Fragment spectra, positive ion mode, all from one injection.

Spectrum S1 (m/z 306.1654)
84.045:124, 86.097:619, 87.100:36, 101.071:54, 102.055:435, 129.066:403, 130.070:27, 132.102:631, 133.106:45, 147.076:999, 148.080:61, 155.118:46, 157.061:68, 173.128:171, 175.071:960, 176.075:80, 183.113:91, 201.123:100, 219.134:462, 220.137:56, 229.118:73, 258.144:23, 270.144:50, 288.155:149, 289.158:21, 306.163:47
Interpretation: Likely formula C12H23N3O6 ([M+H]+, ion C12H24N3O6+). Likely class: Polypeptides. Retention time: 0.6 min.
Structure candidates for C12H23N3O6 [M+H]+, most likely first: Ser-Ser-Leu, CC(C)CC(NC(=O)C(CO)NC(=O)C(N)CO)C(=O)O, p=49%; Ser-Ser-Ile, CCC(C)C(NC(=O)C(CO)NC(=O)C(N)CO)C(=O)O, p=10%; something else, p=41%
Peak formulas, by exact mass: m/z 84.045 C4H6NO+; m/z 86.097 C5H12N+; m/z 101.071 C4H9N2O+; m/z 102.055 C4H8NO2+; m/z 129.066 C5H9N2O2+; m/z 132.102 C6H14NO2+; m/z 147.076 C5H11N2O3+; m/z 155.118 C8H15N2O+; m/z 157.061 C6H9N2O3+; m/z 173.128 C8H17N2O2+; m/z 175.071 C6H11N2O4+; m/z 183.113 C9H15N2O2+; m/z 201.123 C9H17N2O3+; m/z 219.134 C9H19N2O4+ (loss of C3H5NO2); m/z 229.118 C10H17N2O4+ (loss of C2H7NO2); m/z 288.155 C12H22N3O5+ (loss of H2O); m/z 306.163 C12H24N3O6+ (precursor)

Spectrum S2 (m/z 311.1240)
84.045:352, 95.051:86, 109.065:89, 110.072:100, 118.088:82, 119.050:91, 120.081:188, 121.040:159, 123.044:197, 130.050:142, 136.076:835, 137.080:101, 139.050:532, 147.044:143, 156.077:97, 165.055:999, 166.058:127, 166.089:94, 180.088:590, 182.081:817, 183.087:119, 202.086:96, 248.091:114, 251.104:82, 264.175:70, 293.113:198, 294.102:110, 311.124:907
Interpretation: C14H18N2O6, [M+H]+: Glutamyltyrosine or an isomer (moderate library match). NC(CCC(O)=NC(Cc1ccc(O)cc1)C(=O)O)C(=O)O The spectrum does not separate it from alpha-Glutamyl-Tyrosine (NC(CCC(=O)O)C(=O)NC(Cc1ccc(O)cc1)C(=O)O). Belongs to Organic acids and derivatives / Carboxylic acids and derivatives. Retention time: 0.6 min.
Peak formulas, by exact mass: m/z 84.045 C4H6NO+; m/z 119.050 C8H7O+; m/z 123.044 C7H7O2+; m/z 130.050 C5H8NO3+; m/z 136.076 C8H10NO+; m/z 147.044 C9H7O2+; m/z 165.055 C9H9O3+; m/z 182.081 C9H12NO3+; m/z 202.086 C12H12NO2+; m/z 293.113 C14H17N2O5+ (loss of H2O); m/z 311.124 C14H19N2O6+ (precursor)

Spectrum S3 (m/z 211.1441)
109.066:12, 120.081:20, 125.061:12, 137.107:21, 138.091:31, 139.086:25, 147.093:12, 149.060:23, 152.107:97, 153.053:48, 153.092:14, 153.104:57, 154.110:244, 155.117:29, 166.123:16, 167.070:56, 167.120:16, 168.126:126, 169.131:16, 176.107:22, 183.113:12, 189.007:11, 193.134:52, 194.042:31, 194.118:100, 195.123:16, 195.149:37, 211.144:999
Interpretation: Likely formula C11H18N2O2 ([M+H]+, ion C11H19N2O2+). Retention time: 0.7 min.
Peak formulas, by exact mass: m/z 120.081 C8H10N+ (loss of C3H9NO2); m/z 137.107 C8H13N2+ (loss of C3H6O2); m/z 138.091 C8H12NO+ (loss of C3H7NO); m/z 139.086 C7H11N2O+ (loss of C4H8O); m/z 152.107 C9H14NO+ (loss of C2H5NO); m/z 153.092 C9H13O2+ (loss of C2H6N2); m/z 166.123 C10H16NO+ (loss of CH3NO); m/z 176.107 C11H14NO+ (loss of H2O + NH3); m/z 183.113 C9H15N2O2+ (loss of C2H4); m/z 193.134 C11H17N2O+ (loss of H2O); m/z 194.118 C11H16NO2+ (loss of NH3); m/z 211.144 C11H19N2O2+ (precursor)

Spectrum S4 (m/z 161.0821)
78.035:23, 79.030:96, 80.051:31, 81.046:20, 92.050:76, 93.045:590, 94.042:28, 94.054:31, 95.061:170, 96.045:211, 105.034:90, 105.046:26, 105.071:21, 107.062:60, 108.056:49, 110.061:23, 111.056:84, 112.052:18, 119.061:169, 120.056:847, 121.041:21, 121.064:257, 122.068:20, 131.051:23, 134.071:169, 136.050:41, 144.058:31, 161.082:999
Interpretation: Ion formula C8H9N4+; adduct and structure open. Retention time: 0.3 min.
Peak formulas, by exact mass: m/z 79.030 C4H3N2+ (loss of C4H6N2); m/z 92.050 C6H6N+ (loss of C2H3N3); m/z 93.045 C5H5N2+ (loss of C3H4N2); m/z 95.061 C5H7N2+ (loss of C3H2N2); m/z 108.056 C5H6N3+ (loss of C3H3N); m/z 119.061 C7H7N2+ (loss of CH2N2); m/z 120.056 C6H6N3+ (loss of C2H3N); m/z 121.064 C6H7N3+•; m/z 134.071 C7H8N3+ (loss of HCN); m/z 161.082 C8H9N4+ (precursor)

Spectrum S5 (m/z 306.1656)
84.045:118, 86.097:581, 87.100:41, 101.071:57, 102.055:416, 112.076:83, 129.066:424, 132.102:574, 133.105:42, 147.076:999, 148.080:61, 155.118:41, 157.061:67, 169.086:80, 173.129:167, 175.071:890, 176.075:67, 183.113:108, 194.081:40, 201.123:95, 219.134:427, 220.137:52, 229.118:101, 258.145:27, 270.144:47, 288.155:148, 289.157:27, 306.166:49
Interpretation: Likely formula C12H23N3O6 ([M+H]+, ion C12H24N3O6+). Likely class: Polypeptides. Retention time: 0.5 min.
Structure candidates for C12H23N3O6 [M+H]+, most likely first: Ser-Ser-Leu, CC(C)CC(NC(=O)C(CO)NC(=O)C(N)CO)C(=O)O, p=49%; Ser-Ser-Ile, CCC(C)C(NC(=O)C(CO)NC(=O)C(N)CO)C(=O)O, p=10%; something else, p=41%
Peak formulas, by exact mass: m/z 84.045 C4H6NO+; m/z 86.097 C5H12N+; m/z 101.071 C4H9N2O+; m/z 102.055 C4H8NO2+; m/z 112.076 C6H10NO+; m/z 129.066 C5H9N2O2+; m/z 132.102 C6H14NO2+; m/z 147.076 C5H11N2O3+; m/z 155.118 C8H15N2O+; m/z 157.061 C6H9N2O3+; m/z 169.086 C9H13O3+; m/z 173.129 C8H17N2O2+; m/z 175.071 C6H11N2O4+; m/z 183.113 C9H15N2O2+; m/z 194.081 C10H12NO3+; m/z 201.123 C9H17N2O3+; m/z 219.134 C9H19N2O4+ (loss of C3H5NO2); m/z 229.118 C10H17N2O4+ (loss of C2H7NO2); m/z 270.144 C12H20N3O4+ (loss of 2 H2O); m/z 288.155 C12H22N3O5+ (loss of H2O); m/z 306.166 C12H24N3O6+ (precursor)

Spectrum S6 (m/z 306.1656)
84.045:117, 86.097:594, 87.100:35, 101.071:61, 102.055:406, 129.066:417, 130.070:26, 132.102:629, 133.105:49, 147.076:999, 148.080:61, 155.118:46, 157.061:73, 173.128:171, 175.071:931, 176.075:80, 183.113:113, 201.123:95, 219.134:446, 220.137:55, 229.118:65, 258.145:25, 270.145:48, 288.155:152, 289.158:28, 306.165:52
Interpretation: Likely formula C12H23N3O6 ([M+H]+, ion C12H24N3O6+). Retention time: 0.7 min.
Structure candidates for C12H23N3O6 [M+H]+, most likely first: Ser-Ser-Leu, CC(C)CC(NC(=O)C(CO)NC(=O)C(N)CO)C(=O)O, p=49%; Ser-Ser-Ile, CCC(C)C(NC(=O)C(CO)NC(=O)C(N)CO)C(=O)O, p=10%; something else, p=41%
Peak formulas, by exact mass: m/z 84.045 C4H6NO+; m/z 86.097 C5H12N+; m/z 101.071 C4H9N2O+; m/z 102.055 C4H8NO2+; m/z 129.066 C5H9N2O2+; m/z 132.102 C6H14NO2+; m/z 147.076 C5H11N2O3+; m/z 155.118 C8H15N2O+; m/z 157.061 C6H9N2O3+; m/z 173.128 C8H17N2O2+; m/z 175.071 C6H11N2O4+; m/z 183.113 C9H15N2O2+; m/z 201.123 C9H17N2O3+; m/z 219.134 C9H19N2O4+ (loss of C3H5NO2); m/z 229.118 C10H17N2O4+ (loss of C2H7NO2); m/z 270.145 C12H20N3O4+ (loss of 2 H2O); m/z 288.155 C12H22N3O5+ (loss of H2O); m/z 306.165 C12H24N3O6+ (precursor)

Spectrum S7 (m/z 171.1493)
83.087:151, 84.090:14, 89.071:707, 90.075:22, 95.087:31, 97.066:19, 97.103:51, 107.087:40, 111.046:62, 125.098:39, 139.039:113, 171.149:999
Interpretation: Likely formula C9H18N2O ([M+H]+, ion C9H19N2O+). Retention time: 0.2 min.
Structure candidates for C9H18N2O [M+H]+, most likely first: 3-Cyclohexyl-1,1-dimethylurea, CN(C)C(=O)NC1CCCCC1, p=25%; 1-Cyclohexyl-3-ethylurea, CCNC(=O)NC1CCCCC1, p=5%; something else, p=70%
Peak formulas, by exact mass: m/z 89.071 C3H9N2O+ (loss of C6H10); m/z 95.087 C7H11+ (loss of C2H8N2O); m/z 171.149 C9H19N2O+ (precursor)

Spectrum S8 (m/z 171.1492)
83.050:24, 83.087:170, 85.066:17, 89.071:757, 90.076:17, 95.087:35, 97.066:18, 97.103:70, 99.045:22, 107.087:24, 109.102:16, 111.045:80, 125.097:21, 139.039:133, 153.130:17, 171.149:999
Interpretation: Likely formula C9H18N2O ([M+H]+, ion C9H19N2O+). Retention time: 0.3 min.
Structure candidates for C9H18N2O [M+H]+, most likely first: 3-Cyclohexyl-1,1-dimethylurea, CN(C)C(=O)NC1CCCCC1, p=25%; 1-Cyclohexyl-3-ethylurea, CCNC(=O)NC1CCCCC1, p=5%; something else, p=70%
Peak formulas, by exact mass: m/z 89.071 C3H9N2O+ (loss of C6H10); m/z 95.087 C7H11+ (loss of C2H8N2O); m/z 171.149 C9H19N2O+ (precursor)

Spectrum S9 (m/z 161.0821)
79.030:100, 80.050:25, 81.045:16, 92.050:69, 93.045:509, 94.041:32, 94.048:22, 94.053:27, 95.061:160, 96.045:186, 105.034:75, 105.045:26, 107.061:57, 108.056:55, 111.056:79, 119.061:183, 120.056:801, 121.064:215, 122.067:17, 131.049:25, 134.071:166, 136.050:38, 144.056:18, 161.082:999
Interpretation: Ion formula C8H9N4+; adduct and structure open. Retention time: 0.5 min.
Peak formulas, by exact mass: m/z 79.030 C4H3N2+ (loss of C4H6N2); m/z 92.050 C6H6N+ (loss of C2H3N3); m/z 93.045 C5H5N2+ (loss of C3H4N2); m/z 95.061 C5H7N2+ (loss of C3H2N2); m/z 107.061 C6H7N2+ (loss of C2H2N2); m/z 108.056 C5H6N3+ (loss of C3H3N); m/z 119.061 C7H7N2+ (loss of CH2N2); m/z 120.056 C6H6N3+ (loss of C2H3N); m/z 121.064 C6H7N3+•; m/z 134.071 C7H8N3+ (loss of HCN); m/z 161.082 C8H9N4+ (precursor)

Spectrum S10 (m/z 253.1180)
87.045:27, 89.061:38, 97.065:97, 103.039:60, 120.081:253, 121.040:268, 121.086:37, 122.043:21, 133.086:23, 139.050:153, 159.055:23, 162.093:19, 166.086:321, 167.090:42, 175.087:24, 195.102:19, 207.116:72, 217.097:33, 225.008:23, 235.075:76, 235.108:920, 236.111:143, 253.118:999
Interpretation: Likely formula C12H16N2O4 ([M+H]+, ion C12H17N2O4+). Retention time: 0.8 min.
Peak formulas, by exact mass: m/z 97.065 C6H9O+; m/z 103.039 C4H7O3+; m/z 120.081 C8H10N+; m/z 121.040 C6H5N2O+; m/z 139.050 C6H7N2O2+; m/z 166.086 C9H12NO2+ (loss of C3H5NO2); m/z 235.108 C12H15N2O3+ (loss of H2O); m/z 253.118 C12H17N2O4+ (precursor)

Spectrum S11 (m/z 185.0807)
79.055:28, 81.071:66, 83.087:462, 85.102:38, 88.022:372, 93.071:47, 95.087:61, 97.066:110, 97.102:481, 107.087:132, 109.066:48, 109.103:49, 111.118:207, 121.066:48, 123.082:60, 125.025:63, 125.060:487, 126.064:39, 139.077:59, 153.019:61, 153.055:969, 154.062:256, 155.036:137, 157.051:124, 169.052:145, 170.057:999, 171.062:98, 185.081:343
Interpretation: Likely formula C9H12O4 ([M+H]+, ion C9H13O4+). Likely class: Phenols. Retention time: 0.2 min.
Peak formulas, by exact mass: m/z 81.071 C6H9+; m/z 95.087 C7H11+ (loss of C2H2O4); m/z 97.066 C6H9O+ (loss of C3H4O3); m/z 97.102 C7H13+ (loss of C2O4); m/z 109.066 C7H9O+ (loss of C2H4O3); m/z 125.025 C6H5O3+ (loss of C3H8O); m/z 125.060 C7H9O2+ (loss of C2H4O2); m/z 153.055 C8H9O3+ (loss of CH4O); m/z 154.062 C8H10O3+•; m/z 170.057 C8H10O4+•; m/z 185.081 C9H13O4+ (precursor)

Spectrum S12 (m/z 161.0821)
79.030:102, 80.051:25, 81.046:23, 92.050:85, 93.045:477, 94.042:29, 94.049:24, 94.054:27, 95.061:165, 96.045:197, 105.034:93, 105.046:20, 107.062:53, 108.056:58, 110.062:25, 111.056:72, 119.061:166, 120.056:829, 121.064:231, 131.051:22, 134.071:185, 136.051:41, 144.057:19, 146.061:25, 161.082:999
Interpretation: Ion formula C8H9N4+; adduct and structure open. Retention time: 0.2 min.
Peak formulas, by exact mass: m/z 79.030 C4H3N2+ (loss of C4H6N2); m/z 92.050 C6H6N+ (loss of C2H3N3); m/z 93.045 C5H5N2+ (loss of C3H4N2); m/z 95.061 C5H7N2+ (loss of C3H2N2); m/z 108.056 C5H6N3+ (loss of C3H3N); m/z 119.061 C7H7N2+ (loss of CH2N2); m/z 120.056 C6H6N3+ (loss of C2H3N); m/z 121.064 C6H7N3+•; m/z 134.071 C7H8N3+ (loss of HCN); m/z 161.082 C8H9N4+ (precursor)

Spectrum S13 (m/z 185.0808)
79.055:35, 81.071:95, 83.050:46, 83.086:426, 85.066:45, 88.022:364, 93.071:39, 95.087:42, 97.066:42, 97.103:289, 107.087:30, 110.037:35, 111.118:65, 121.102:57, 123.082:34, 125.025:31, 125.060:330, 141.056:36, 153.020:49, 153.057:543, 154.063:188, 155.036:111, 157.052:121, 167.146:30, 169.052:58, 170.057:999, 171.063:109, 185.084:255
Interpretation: Likely formula C9H12O4 ([M+H]+, ion C9H13O4+). Likely class: Phenols. Retention time: 0.2 min.
Peak formulas, by exact mass: m/z 83.086 C6H11+; m/z 85.066 C5H9O+; m/z 95.087 C7H11+ (loss of C2H2O4); m/z 97.066 C6H9O+ (loss of C3H4O3); m/z 125.060 C7H9O2+ (loss of C2H4O2); m/z 170.057 C8H10O4+•

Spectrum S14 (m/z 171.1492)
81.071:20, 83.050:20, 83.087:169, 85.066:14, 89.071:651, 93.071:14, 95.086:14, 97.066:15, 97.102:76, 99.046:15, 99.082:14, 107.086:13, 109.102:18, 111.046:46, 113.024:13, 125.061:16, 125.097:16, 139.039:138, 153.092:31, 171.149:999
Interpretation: Likely formula C9H18N2O ([M+H]+, ion C9H19N2O+). Retention time: 0.1 min.
Structure candidates for C9H18N2O [M+H]+, most likely first: 3-Cyclohexyl-1,1-dimethylurea, CN(C)C(=O)NC1CCCCC1, p=25%; 1-Cyclohexyl-3-ethylurea, CCNC(=O)NC1CCCCC1, p=5%; something else, p=70%
Peak formulas, by exact mass: m/z 89.071 C3H9N2O+ (loss of C6H10); m/z 97.102 C7H13+ (loss of C2H6N2O); m/z 171.149 C9H19N2O+ (precursor)

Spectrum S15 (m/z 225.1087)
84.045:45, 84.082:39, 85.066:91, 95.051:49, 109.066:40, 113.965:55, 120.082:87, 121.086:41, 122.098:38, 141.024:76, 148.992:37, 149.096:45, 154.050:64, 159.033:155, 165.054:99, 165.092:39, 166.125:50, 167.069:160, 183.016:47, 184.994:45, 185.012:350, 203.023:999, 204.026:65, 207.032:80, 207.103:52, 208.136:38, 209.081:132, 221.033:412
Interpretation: Not annotated. Retention time: 0.7 min.

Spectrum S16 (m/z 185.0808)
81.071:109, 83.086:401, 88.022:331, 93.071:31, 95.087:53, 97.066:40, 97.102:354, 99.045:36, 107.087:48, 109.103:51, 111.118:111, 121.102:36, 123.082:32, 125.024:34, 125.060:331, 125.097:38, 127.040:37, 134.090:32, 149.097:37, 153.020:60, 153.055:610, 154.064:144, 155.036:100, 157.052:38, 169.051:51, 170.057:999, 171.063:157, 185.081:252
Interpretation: Likely formula C9H12O4 ([M+H]+, ion C9H13O4+). Likely class: Phenols. Retention time: 0.3 min.
Peak formulas, by exact mass: m/z 83.086 C6H11+; m/z 95.087 C7H11+ (loss of C2H2O4); m/z 97.102 C7H13+ (loss of C2O4); m/z 125.060 C7H9O2+ (loss of C2H4O2); m/z 153.055 C8H9O3+ (loss of CH4O); m/z 154.064 C8H10O3+•; m/z 170.057 C8H10O4+•; m/z 185.081 C9H13O4+ (precursor)

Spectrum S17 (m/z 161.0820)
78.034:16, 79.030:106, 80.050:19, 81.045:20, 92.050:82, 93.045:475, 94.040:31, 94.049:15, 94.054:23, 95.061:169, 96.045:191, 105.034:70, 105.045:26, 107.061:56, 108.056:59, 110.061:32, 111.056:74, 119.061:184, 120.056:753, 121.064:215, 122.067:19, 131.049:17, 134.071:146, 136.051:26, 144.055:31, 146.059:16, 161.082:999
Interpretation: Ion formula C8H9N4+; adduct and structure open. Retention time: 0.1 min.
Peak formulas, by exact mass: m/z 79.030 C4H3N2+ (loss of C4H6N2); m/z 92.050 C6H6N+ (loss of C2H3N3); m/z 93.045 C5H5N2+ (loss of C3H4N2); m/z 94.040 C4H4N3+ (loss of C4H5N); m/z 95.061 C5H7N2+ (loss of C3H2N2); m/z 107.061 C6H7N2+ (loss of C2H2N2); m/z 108.056 C5H6N3+ (loss of C3H3N); m/z 119.061 C7H7N2+ (loss of CH2N2); m/z 120.056 C6H6N3+ (loss of C2H3N); m/z 121.064 C6H7N3+•; m/z 134.071 C7H8N3+ (loss of HCN); m/z 144.055 C8H6N3+ (loss of NH3); m/z 161.082 C8H9N4+ (precursor)

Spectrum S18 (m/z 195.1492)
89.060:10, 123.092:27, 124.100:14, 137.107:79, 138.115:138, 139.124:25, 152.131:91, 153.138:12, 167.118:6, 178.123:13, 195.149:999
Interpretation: Ion formula C11H19N2O+; adduct and structure open. Retention time: 0.7 min.
Peak formulas, by exact mass: m/z 123.092 C7H11N2+ (loss of C4H8O); m/z 137.107 C8H13N2+ (loss of C3H6O); m/z 139.124 C8H15N2+ (loss of C3H4O); m/z 167.118 C9H15N2O+ (loss of C2H4); m/z 178.123 C11H16NO+ (loss of NH3); m/z 195.149 C11H19N2O+ (precursor)

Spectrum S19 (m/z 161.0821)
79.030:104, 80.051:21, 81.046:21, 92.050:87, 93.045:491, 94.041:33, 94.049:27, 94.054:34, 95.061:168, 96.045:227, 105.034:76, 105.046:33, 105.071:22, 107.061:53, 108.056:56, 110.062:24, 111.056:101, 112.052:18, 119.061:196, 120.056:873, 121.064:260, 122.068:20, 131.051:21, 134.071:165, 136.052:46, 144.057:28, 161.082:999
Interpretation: Ion formula C8H9N4+; adduct and structure open. Retention time: 0.4 min.
Peak formulas, by exact mass: m/z 79.030 C4H3N2+ (loss of C4H6N2); m/z 92.050 C6H6N+ (loss of C2H3N3); m/z 93.045 C5H5N2+ (loss of C3H4N2); m/z 95.061 C5H7N2+ (loss of C3H2N2); m/z 107.061 C6H7N2+ (loss of C2H2N2); m/z 108.056 C5H6N3+ (loss of C3H3N); m/z 119.061 C7H7N2+ (loss of CH2N2); m/z 120.056 C6H6N3+ (loss of C2H3N); m/z 121.064 C6H7N3+•; m/z 134.071 C7H8N3+ (loss of HCN); m/z 161.082 C8H9N4+ (precursor)

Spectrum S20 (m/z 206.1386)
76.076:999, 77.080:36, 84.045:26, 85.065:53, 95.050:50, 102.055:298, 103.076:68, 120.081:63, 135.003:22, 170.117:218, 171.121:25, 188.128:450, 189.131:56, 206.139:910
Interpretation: Neutral formula C9H19NO4 ([M+H]+); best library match Dexpanthenol, SMILES CC(C)(CO)C(O)C(=O)NCCCO. Isomers are not excluded. Retention time: 0.7 min.
Peak formulas, by exact mass: m/z 76.076 C3H10NO+; m/z 84.045 C4H6NO+; m/z 85.065 C5H9O+; m/z 95.050 C6H7O+; m/z 102.055 C4H8NO2+ (piece *C(=O)NCCCO); m/z 103.076 C5H11O2+ (piece *C(O)C(C)(C)CO); m/z 170.117 C9H16NO2+ (loss of 2 H2O); m/z 188.128 C9H18NO3+ (loss of H2O); m/z 206.139 C9H20NO4+ (precursor)

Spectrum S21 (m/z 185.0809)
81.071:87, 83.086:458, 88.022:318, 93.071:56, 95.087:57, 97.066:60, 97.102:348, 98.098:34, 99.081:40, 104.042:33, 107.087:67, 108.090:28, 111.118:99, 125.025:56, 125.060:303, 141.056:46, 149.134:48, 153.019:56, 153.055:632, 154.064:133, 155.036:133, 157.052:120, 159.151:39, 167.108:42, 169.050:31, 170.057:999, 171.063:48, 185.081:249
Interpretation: Likely formula C9H12O4 ([M+H]+, ion C9H13O4+). Likely class: Phenols. Retention time: 0.4 min.
Peak formulas, by exact mass: m/z 81.071 C6H9+; m/z 83.086 C6H11+; m/z 97.066 C6H9O+ (loss of C3H4O3); m/z 97.102 C7H13+ (loss of C2O4); m/z 99.081 C6H11O+ (loss of C3H2O3); m/z 107.087 C8H11+ (loss of CH2O4); m/z 125.025 C6H5O3+ (loss of C3H8O); m/z 125.060 C7H9O2+ (loss of C2H4O2); m/z 141.056 C7H9O3+ (loss of C2H4O); m/z 153.055 C8H9O3+ (loss of CH4O); m/z 170.057 C8H10O4+•; m/z 185.081 C9H13O4+ (precursor)

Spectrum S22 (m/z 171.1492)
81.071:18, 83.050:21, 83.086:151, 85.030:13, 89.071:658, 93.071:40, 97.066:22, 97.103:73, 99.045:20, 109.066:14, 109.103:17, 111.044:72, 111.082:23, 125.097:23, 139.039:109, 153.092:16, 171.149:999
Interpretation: Likely formula C9H18N2O ([M+H]+, ion C9H19N2O+). Retention time: 0.4 min.
Structure candidates for C9H18N2O [M+H]+, most likely first: 3-Cyclohexyl-1,1-dimethylurea, CN(C)C(=O)NC1CCCCC1, p=25%; 1-Cyclohexyl-3-ethylurea, CCNC(=O)NC1CCCCC1, p=5%; something else, p=70%
Peak formulas, by exact mass: m/z 83.086 C6H11+ (loss of C3H8N2O); m/z 89.071 C3H9N2O+ (loss of C6H10); m/z 171.149 C9H19N2O+ (precursor)

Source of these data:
Listed for the study as a whole: Homo sapiens, environmental samples
MS platform: Orbitrap (Q-Exactive)
Study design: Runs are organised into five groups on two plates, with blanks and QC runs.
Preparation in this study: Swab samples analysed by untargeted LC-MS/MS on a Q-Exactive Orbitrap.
Material: swab
Accession: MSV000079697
